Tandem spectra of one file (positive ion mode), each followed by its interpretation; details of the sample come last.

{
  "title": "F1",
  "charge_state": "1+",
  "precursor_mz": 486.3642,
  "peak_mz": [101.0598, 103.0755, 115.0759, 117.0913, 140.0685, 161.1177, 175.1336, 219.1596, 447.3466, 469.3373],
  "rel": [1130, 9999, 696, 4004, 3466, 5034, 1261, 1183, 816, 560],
  "assignment": ["C5H9O2+", "C5H11O2+", "C6H11O2+", "C6H13O2+", "", "C8H17O3+", "C9H19O3+", "C11H23O4+", "", "C23H49O9+ loss of NH3"]
}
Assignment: C23H52NO9+; most likely C23H48O9 as [M+NH4]+. No structure assigned. tR 430 s.

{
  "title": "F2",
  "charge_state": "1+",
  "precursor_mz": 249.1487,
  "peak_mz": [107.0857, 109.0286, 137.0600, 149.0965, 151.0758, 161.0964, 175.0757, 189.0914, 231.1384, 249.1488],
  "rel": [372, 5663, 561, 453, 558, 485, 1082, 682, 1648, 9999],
  "assignment": ["C8H11+", "C6H5O2+", "C8H9O2+", "C10H13O+", "C9H11O2+ loss of C6H10O", "C11H13O+ loss of C4H8O2", "C11H11O2+ loss of C4H10O", "C12H13O2+ loss of C3H8O", "C15H19O2+ loss of H2O", "C15H21O3+ precursor"]
}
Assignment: Composition C15H21O3+; not identified further. tR 435 s.

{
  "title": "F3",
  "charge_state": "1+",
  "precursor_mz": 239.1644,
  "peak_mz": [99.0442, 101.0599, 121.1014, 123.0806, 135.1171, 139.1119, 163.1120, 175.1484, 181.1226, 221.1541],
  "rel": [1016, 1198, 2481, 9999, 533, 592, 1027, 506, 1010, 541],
  "assignment": ["C5H7O2+", "C5H9O2+", "C9H13+", "C8H11O+", "C10H15+", "C9H15O+", "C11H15O+ loss of C3H8O2", "C13H19+ loss of CH2O2 + H2O", "C11H17O2+ loss of C3H6O", "C14H21O2+ loss of H2O"]
}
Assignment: Composition C14H23O3+; not identified further. tR 431 s.

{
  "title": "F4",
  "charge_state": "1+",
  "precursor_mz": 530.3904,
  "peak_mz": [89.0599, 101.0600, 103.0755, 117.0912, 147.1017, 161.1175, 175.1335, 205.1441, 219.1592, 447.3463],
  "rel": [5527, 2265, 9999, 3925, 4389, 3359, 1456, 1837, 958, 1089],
  "assignment": ["C4H9O2+", "C5H9O2+", "C5H11O2+", "C6H13O2+", "C7H15O3+", "C8H17O3+", "C9H19O3+", "C10H21O4+", "C11H23O4+", ""]
}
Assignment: C25H56NO10+; most likely C25H52O10 as [M+NH4]+. No structure assigned. Likely class: Organooxygen compounds. tR 432 s.

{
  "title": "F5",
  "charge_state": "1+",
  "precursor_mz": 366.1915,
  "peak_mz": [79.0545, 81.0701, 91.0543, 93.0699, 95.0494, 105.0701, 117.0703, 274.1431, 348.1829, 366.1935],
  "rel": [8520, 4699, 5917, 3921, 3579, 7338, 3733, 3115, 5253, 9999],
  "assignment": ["C6H7+", "C6H9+", "C7H7+", "C7H9+", "C6H7O+", "C8H9+", "C9H9+", "C16H20NO3+ loss of C3H8O3", "", "C19H28NO6+ precursor"]
}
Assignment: Tentative composition C19H28NO6+. tR 434 s.

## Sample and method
Sample origin: Pseudo-nitzschia delicatissima
MS platform: Q-Exactive
Run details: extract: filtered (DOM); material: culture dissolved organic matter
Dataset: Pseudonitzschia Metabolomes
